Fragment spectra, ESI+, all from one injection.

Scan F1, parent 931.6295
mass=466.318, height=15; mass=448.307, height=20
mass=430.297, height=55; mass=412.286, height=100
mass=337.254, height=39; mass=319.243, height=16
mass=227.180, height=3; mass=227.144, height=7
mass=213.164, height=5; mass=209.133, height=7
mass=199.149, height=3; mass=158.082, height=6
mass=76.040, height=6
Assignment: Composition C52H87N2O12+; not identified further. Likely class: Steroids and steroid derivatives. Estimated probability 1.00. Observed at 0.5 min. Collision energy 30.
Fragment ions: 76.040 = C2H6NO2+; 158.082 = C7H12NO3+; 209.133 = C16H17+; 213.164 = C16H21+; 227.144 = C16H19O+; 319.243 = C24H31+; 337.254 = C24H33O+; 412.286 = C26H38NO3+; 430.297 = C26H40NO4+; 448.307 = C26H42NO5+; 466.318 = C26H44NO6+
Structure candidates for C26H43NO6 [2M+H]+, most likely first: glycocholic acid, CC(CCC(=O)NCC(=O)O)C1CCC2C3C(O)CC4CC(O)CCC4(C)C3CC(O)C12C: 0.30; CC(CCC(=O)NCC(=O)O)C1CCC2C3(O)CCC4CC(O)CCC4(C)C3CC(O)C12C: 0.08; glycohyocholic acid, CC(CCC(=O)NCC(=O)O)C1CCC2C3C(O)C(O)C4CC(O)CCC4(C)C3CCC12C: 0.05; other: 0.57

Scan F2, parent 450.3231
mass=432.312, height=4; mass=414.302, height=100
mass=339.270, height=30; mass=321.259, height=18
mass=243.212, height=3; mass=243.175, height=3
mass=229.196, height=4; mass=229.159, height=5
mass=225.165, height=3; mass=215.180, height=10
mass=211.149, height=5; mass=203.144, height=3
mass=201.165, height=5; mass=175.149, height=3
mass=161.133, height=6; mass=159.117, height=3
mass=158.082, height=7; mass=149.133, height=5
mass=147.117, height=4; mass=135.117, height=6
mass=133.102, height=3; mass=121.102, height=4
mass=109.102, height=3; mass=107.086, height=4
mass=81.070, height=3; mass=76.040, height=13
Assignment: Composition C26H44NO5+; not identified further. Likely class: Steroids and steroid derivatives. Estimated probability 1.00. Observed at 0.6 min. Collision energy 30.
Fragment ions: 76.040 = C2H6NO2+; 135.117 = C10H15+; 147.117 = C11H15+; 149.133 = C11H17+; 158.082 = C7H12NO3+; 161.133 = C12H17+; 201.165 = C15H21+; 211.149 = C16H19+; 215.180 = C16H23+; 229.159 = C16H21O+; 321.259 = C24H33+; 339.270 = C24H35O+; 414.302 = C26H40NO3+

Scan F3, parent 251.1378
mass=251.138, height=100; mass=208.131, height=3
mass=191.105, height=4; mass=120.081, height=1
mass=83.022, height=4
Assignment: Ion C11H20N2NaO3+, likely [M+Na]+ of C11H20N2O3; structure open. Estimated probability 0.97. Observed at 0.4 min. Collision energy 30.
Fragment ions: 120.081 = C8H10N+; 191.105 = C10H16NaO2+; 208.131 = C10H19NNaO2+; 251.138 = C11H20N2NaO3+ (precursor)

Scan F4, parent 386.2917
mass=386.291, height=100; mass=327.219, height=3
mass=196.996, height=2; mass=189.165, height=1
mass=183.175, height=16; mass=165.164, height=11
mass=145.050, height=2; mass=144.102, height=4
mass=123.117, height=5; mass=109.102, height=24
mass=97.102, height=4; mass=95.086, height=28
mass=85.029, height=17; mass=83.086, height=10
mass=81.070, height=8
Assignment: acylcarnitine; CAR 14:1;O; C21H39NO5; [M+H]+. Observed at 0.7 min. Collision energy 30.
Fragment ions: 81.070 = C6H9+; 83.086 = C6H11+; 85.029 = C4H5O2+; 95.086 = C7H11+; 97.102 = C7H13+; 109.102 = C8H13+; 123.117 = C9H15+; 144.102 = C7H14NO2+; 145.050 = C6H9O4+; 165.164 = C12H21+; 183.175 = C12H23O+; 189.165 = C14H21+; 327.219 = C18H31O5+; 386.291 = C21H40NO5+ (precursor)

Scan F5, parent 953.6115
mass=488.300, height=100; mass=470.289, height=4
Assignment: Composition C52H86N2NaO12+; not identified further. Likely class: Steroids and steroid derivatives. Estimated probability 1.00. Observed at 0.5 min. Collision energy 30.
Fragment ions: 488.300 = C26H43NNaO6+

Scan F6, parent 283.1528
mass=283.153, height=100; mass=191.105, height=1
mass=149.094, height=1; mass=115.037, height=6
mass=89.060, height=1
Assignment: Ion C13H24NaO5+, likely [M+Na]+ of C13H24O5; structure open. Estimated probability 0.97. Observed at 0.4 min. Collision energy 30.
Fragment ions: 89.060 = C4H9O2+; 115.037 = C3H8NaO3+; 149.094 = C8H14NaO+; 191.105 = C10H16NaO2+; 283.153 = C13H24NaO5+ (precursor)

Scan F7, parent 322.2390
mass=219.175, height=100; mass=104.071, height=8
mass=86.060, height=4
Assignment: Composition C19H32NO3+; not identified further. Estimated probability 0.99. Observed at 0.6 min. Collision energy 30.
Fragment ions: 86.060 = C4H8NO+; 104.071 = C4H10NO2+; 219.175 = C15H23O+

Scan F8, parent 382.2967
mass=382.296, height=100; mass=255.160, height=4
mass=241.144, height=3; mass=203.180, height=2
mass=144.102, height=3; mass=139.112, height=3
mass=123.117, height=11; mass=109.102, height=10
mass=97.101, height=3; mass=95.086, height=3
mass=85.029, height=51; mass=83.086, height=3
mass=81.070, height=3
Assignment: Composition C22H40NO4+; not identified further. Estimated probability 1.00. Observed at 0.7 min. Collision energy 30.
Fragment ions: 81.070 = C6H9+; 83.086 = C6H11+; 85.029 = C4H5O2+; 95.086 = C7H11+; 97.101 = C7H13+; 109.102 = C8H13+; 123.117 = C9H15+; 139.112 = C9H15O+; 144.102 = C7H14NO2+; 203.180 = C15H23+; 241.144 = C13H21O4+; 255.160 = C14H23O4+; 382.296 = C22H40NO4+ (precursor)

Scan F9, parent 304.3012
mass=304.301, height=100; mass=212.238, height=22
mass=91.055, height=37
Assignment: Composition C21H38N+; not identified further. Likely class: Benzene and substituted derivatives. Estimated probability 1.00. Observed at 1.0 min. Collision energy 30.
Fragment ions: 91.055 = C7H7+; 212.238 = C14H30N+; 304.301 = C21H38N+ (precursor)

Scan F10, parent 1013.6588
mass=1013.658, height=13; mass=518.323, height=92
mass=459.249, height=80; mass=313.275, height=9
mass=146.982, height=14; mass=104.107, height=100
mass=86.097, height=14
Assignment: Composition C48H100N2NaO14P2+; not identified further. Likely class: Glycerophospholipids. Estimated probability 0.99. Observed at 1.4 min. Collision energy 30.
Fragment ions: 86.097 = C5H12N+; 104.107 = C5H14NO+; 146.982 = C2H5NaO4P+; 518.323 = C24H50NNaO7P+; 1013.658 = C48H100N2NaO14P2+ (precursor)

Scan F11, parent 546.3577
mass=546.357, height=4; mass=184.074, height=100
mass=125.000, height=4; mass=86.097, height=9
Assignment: Composition C28H53NO7P+; not identified further. Likely class: Glycerophospholipids. Estimated probability 0.99. Observed at 1.3 min. Collision energy 30.
Fragment ions: 86.097 = C5H12N+; 125.000 = C2H6O4P+; 184.074 = C5H15NO4P+; 546.357 = C28H53NO7P+ (precursor)

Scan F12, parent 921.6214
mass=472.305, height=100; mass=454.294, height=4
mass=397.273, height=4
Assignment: Composition C52H86N2NaO10+; not identified further. Likely class: Steroids and steroid derivatives. Estimated probability 0.99. Observed at 0.6 min. Collision energy 30.
Fragment ions: 397.273 = C24H38NaO3+; 454.294 = C26H41NNaO4+; 472.305 = C26H43NNaO5+

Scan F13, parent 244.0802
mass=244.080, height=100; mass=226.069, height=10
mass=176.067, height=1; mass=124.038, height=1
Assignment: Composition C8H15NNaO6+; not identified further. Estimated probability 0.97. Observed at 0.4 min. Collision energy 30.
Fragment ions: 124.038 = C4H7NNaO2+; 226.069 = C8H13NNaO5+; 244.080 = C8H15NNaO6+ (precursor)

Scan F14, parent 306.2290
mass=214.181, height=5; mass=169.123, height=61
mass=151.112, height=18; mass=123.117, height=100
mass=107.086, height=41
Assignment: Formula only (level 4): ion C15H32NO5+; adduct uncertain. Observed at 0.5 min. Collision energy 30.
Fragment ions: 107.086 = C8H11+; 123.117 = C9H15+; 151.112 = C10H15O+; 214.181 = C12H24NO2+

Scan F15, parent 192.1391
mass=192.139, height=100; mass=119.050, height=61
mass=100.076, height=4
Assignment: Composition C12H18NO+; not identified further. Likely class: Benzene and substituted derivatives. Estimated probability 1.00. Observed at 0.6 min. Collision energy 30.
Fragment ions: 100.076 = C5H10NO+; 119.050 = C8H7O+; 192.139 = C12H18NO+ (precursor)

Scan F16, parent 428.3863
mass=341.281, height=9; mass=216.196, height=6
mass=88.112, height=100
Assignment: Ion C24H50N3O3+; neutral C24H49N3O3, RDBE 2; structure open. Observed at 0.7 min. Collision energy 30.
Fragment ions: 88.112 = C5H14N+; 216.196 = C12H26NO2+; 341.281 = C19H37N2O3+

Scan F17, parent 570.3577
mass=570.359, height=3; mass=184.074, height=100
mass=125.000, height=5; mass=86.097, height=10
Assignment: Composition C30H53NO7P+; not identified further. Likely class: Glycerophospholipids. Estimated probability 1.00. Observed at 1.2 min. Collision energy 30.
Fragment ions: 86.097 = C5H12N+; 125.000 = C2H6O4P+; 184.074 = C5H15NO4P+; 570.359 = C30H53NO7P+ (precursor)

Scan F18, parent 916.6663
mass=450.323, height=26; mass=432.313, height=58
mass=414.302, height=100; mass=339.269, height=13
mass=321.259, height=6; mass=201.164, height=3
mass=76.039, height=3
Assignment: Composition C52H90N3O10+; not identified further. Another ion of the same compound would help confirm this. Estimated probability 0.98. Observed at 0.6 min. Collision energy 30.
Fragment ions: 321.259 = C24H33+; 339.269 = C24H35O+; 414.302 = C26H40NO3+; 432.313 = C26H42NO4+; 450.323 = C26H44NO5+

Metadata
Species: Homo sapiens
Instrument: Thermo Q Exactive Plus Orbitrap
Method: CSH, positive mode
Material: jejunum lumen supernatant
Time: time point 17
Sample: factor: Time point 17
Title: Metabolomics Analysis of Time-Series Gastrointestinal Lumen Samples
